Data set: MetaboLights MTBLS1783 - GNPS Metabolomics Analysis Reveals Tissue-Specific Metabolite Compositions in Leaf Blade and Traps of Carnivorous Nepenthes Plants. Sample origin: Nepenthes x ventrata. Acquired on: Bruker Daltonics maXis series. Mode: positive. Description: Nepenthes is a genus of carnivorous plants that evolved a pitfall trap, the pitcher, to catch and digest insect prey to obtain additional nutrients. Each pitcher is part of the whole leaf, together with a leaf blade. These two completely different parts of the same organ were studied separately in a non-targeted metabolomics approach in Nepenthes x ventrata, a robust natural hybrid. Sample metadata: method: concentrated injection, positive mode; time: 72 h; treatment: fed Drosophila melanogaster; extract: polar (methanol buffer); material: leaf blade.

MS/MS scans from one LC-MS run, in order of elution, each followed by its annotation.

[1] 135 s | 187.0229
(55.0179, 633)(C3H3O+)  (55.0534, 111)(C4H7+)  (56.0500, 136)  (57.0333, 335)(C3H5O+)  (61.0283, 98)  (67.0203, 221)  (67.0540, 106)  (68.9569, 98)  (69.0325, 211)(C4H5O+)  (82.0290, 293)
(83.0123, 139)(C4H3O2+)  (85.0275, 646)(C4H5O2+)  (92.0529, 118)  (93.0331, 162)  (95.0120, 960)(C5H3O2+ (C2H4O4 lost))  (97.0286, 891)(C5H5O2+ (C2H2O4 lost))  (110.0261, 469)  (111.0078, 139)(C5H3O3+ (C2H4O3 lost))  (115.0381, 98)(C5H7O3+ (C2O3 lost))  (123.0067, 999)
(124.0097, 106)  (125.0228, 481)(C6H5O3+ (CH2O3 lost))  (141.0185, 288)(C6H5O4+ (CH2O2 lost))  (142.0198, 167)  (142.0516, 139)  (155.0206, 155)  (157.0155, 116)  (159.0378, 103)
Result: Ion C7H7O6+, likely [M+H]+ of C7H6O6; structure open. (p = 0.74)

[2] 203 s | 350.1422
(62.9346, 37)  (68.9999, 37)  (70.0388, 32)  (85.0287, 206)(C4H5O2+)  (87.0426, 32)  (91.0373, 32)  (93.0348, 77)  (94.0377, 36)  (98.0591, 42)  (98.0855, 33)
(109.0287, 86)(C6H5O2+)  (111.0429, 293)(C6H7O2+)  (111.0587, 43)  (112.0475, 68)  (121.0417, 49)  (127.0421, 40)  (139.0389, 428)(C7H7O3+)  (139.0576, 65)  (141.0539, 41)(C7H9O3+)  (162.0735, 68)
(163.0592, 55)(C6H11O5+)  (171.0644, 999)(C8H11O4+)  (171.0970, 71)  (172.0686, 102)  (193.0481, 39)  (212.9975, 32)  (215.9758, 36)  (244.0796, 40)
Result: Ion C14H24NO9+, likely [M+NH4]+ of C14H20O9; structure open. (p = 0.93).
Candidates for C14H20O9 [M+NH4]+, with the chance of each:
  Koaburaside, COc1cc(OC2OC(CO)C(O)C(O)C2O)cc(OC)c1O, p=0.23
  Leonuriside A, COc1cc(O)cc(OC)c1OC1OC(CO)C(O)C(O)C1O, p=0.10
  COc1ccc(O)c(OC2OC(CO)C(O)C(O)C2O)c1OC, p=0.05
  none of these, p=0.62

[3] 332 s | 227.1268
(67.0546, 471)(C5H7+)  (69.0694, 198)(C5H9+)  (77.0382, 234)(C6H5+)  (79.0548, 569)(C6H7+)  (83.0488, 152)(C5H7O+)  (85.0650, 902)(C5H9O+)  (91.0532, 794)(C7H7+)  (93.0680, 193)  (105.0704, 382)(C8H9+)  (107.0478, 192)
(107.0861, 470)(C8H11+)  (111.0438, 235)(C6H7O2+)  (119.0842, 257)(C9H11+)  (121.0643, 290)(C8H9O+)  (121.1006, 342)(C9H13+)  (131.0857, 805)(C10H11+ (C2H8O4 lost))  (135.1166, 174)(C10H15+ (C2H4O4 lost))  (145.0999, 317)(C11H13+ (CH6O4 lost))  (149.0959, 999)(C10H13O+ (C2H6O3 lost))  (150.1004, 291)
(155.0709, 206)(C8H11O3+ (C4H8O lost))  (163.1127, 366)  (165.0910, 239)(C10H13O2+ (C2H6O2 lost))  (167.0704, 152)(C9H11O3+ (C3H8O lost))  (167.1051, 450)  (173.0949, 184)(C12H13O+ (3 H2O lost))  (191.1064, 692)(C12H15O2+ (2 H2O lost))  (209.1187, 467)
Result: Ion formula C12H19O4+; adduct and structure open. May be an in-source fragment. (p = 1.00)

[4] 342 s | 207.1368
(55.0542, 410)(C4H7+)  (67.9148, 108)  (79.0558, 108)  (83.0488, 180)(C5H7O+)  (91.0556, 526)  (93.0693, 149)(C7H9+)  (94.0398, 100)  (95.0847, 999)(C7H11+)  (97.0653, 131)(C6H9O+)  (97.1016, 108)(C7H13+)
(107.0851, 402)(C8H11+)  (109.1004, 112)(C8H13+ (C5H6O2 lost))  (115.0544, 203)  (121.0661, 108)  (121.1021, 328)  (123.0422, 97)  (123.0794, 135)(C8H11O+ (C5H8O lost))  (131.0881, 91)  (132.0673, 110)  (133.0612, 131)
(137.0958, 129)(C9H13O+ (C4H6O lost))  (143.0900, 97)  (147.1167, 108)(C11H15+ (C2H4O2 lost))  (149.0959, 715)(C10H13O+ (C3H6O lost))  (150.0992, 137)  (161.1338, 199)  (183.0140, 106)  (192.0387, 172)
Result: Ion formula C13H19O2+; adduct and structure open. (p = 1.00)

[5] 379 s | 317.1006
(103.0380, 220)(C4H7O3+)  (116.0615, 241)(C9H8+•)  (121.0280, 218)(C7H5O2+)  (129.0699, 163)(C10H9+)  (135.0430, 346)(C8H7O2+)  (135.0594, 140)  (145.0646, 149)(C10H9O+)  (161.0605, 166)  (165.0720, 142)  (171.0435, 204)(C11H7O2+)
(185.0564, 175)  (200.8501, 149)  (203.0700, 999)(C12H11O3+)  (204.0721, 249)  (211.0753, 391)(C14H11O2+)  (213.0511, 149)  (215.0708, 194)  (227.0718, 592)  (228.0717, 291)  (229.0860, 395)(C14H13O3+ (C3H4O3 lost))
(239.0689, 204)(C15H11O3+ (C2H6O3 lost))  (242.0569, 291)(C14H10O4+•)  (255.0634, 154)(C15H11O4+ (C2H6O2 lost))  (257.0834, 308)  (258.0787, 206)  (271.0262, 175)  (281.0828, 151)  (299.0924, 192)
Result: Ion formula C17H17O6+; adduct and structure open. (p = 0.99).
Candidates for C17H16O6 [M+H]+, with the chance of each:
  COc1ccc2c(c1)C(=O)C1=C(CC(CC(=O)O)OC1C)C2=O, p=0.08
  COc1ccc2c(c1)C(=O)C1=C(C2=O)C(C)OC(CC(=O)O)C1, p=0.07
  COc1cccc2c1C(=O)C1=C(CC(CC(=O)O)OC1C)C2=O, p=0.05
  none of these, p=0.80

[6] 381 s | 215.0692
(73.0280, 71)(C3H5O2+)  (84.9575, 95)  (85.1187, 95)  (91.0646, 93)  (115.0539, 999)(C9H7+)  (128.0612, 178)(C10H8+•)  (131.0728, 77)  (139.0593, 87)  (141.0533, 101)  (144.0574, 174)(C10H8O+•)
(145.0653, 111)(C10H9O+ (C3H2O2 lost))  (154.0426, 107)  (157.0664, 79)  (159.0799, 149)(C11H11O+ (C2O2 lost))  (168.0576, 157)  (169.0643, 127)(C12H9O+ (CH2O2 lost))  (170.0716, 69)  (171.0421, 170)  (172.0480, 238)  (173.0804, 93)
(184.9879, 91)  (185.0058, 75)  (186.0679, 79)  (187.0362, 69)  (187.0749, 561)(C12H11O2+ (CO lost))  (191.0735, 71)  (198.0638, 107)  (200.0480, 446)
Result: Ion formula C13H11O3+; adduct and structure open. (p = 0.98)

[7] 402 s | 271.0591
(68.9973, 561)(C3HO2+)  (70.0009, 179)  (77.0384, 145)(C6H5+)  (91.0530, 130)  (103.0537, 134)(C8H7+)  (115.0525, 393)  (127.0534, 408)(C10H7+)  (128.0624, 192)(C10H8+•)  (131.0512, 133)  (133.0636, 133)
(139.0544, 128)(C11H7+)  (141.0700, 523)(C11H9+)  (144.0584, 130)  (147.0445, 286)(C9H7O2+)  (153.0179, 192)(C7H5O4+)  (155.0502, 232)  (169.0644, 307)(C12H9O+)  (173.0582, 446)  (185.0617, 165)  (197.0604, 133)
(201.0544, 660)(C12H9O3+ (C3H2O2 lost))  (202.0612, 136)(C12H10O3+•)  (203.0699, 420)  (225.0562, 185)  (229.0484, 929)(C13H9O4+ (C2H2O lost))  (243.0624, 184)  (253.0458, 269)  (271.0593, 999)(precursor)
Result: Ion formula C15H11O5+; adduct and structure open. (p = 1.00)

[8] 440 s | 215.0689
(56.9634, 50)  (89.0378, 71)(C7H5+)  (91.0542, 110)(C7H7+)  (94.8699, 47)  (105.0703, 54)  (115.0536, 578)(C9H7+)  (116.0606, 333)  (117.0666, 50)  (117.0850, 61)  (128.0630, 75)
(129.0665, 54)  (131.0181, 57)  (141.0691, 118)(C11H9+ (C2H2O3 lost))  (144.0564, 309)(C10H8O+•)  (145.0612, 131)  (153.0695, 107)(C12H9+ (CH2O3 lost))  (157.0640, 48)(C11H9O+ (C2H2O2 lost))  (158.0684, 58)  (159.0819, 265)  (160.0843, 90)
(171.0162, 57)  (171.0410, 105)  (172.0513, 55)  (187.0752, 999)(C12H11O2+ (CO lost))  (188.0762, 195)  (197.0617, 68)  (200.0461, 268)(C12H8O3+•)  (215.0702, 560)(precursor)
Result: Ion formula C13H11O3+; adduct and structure open. (p = 1.00)
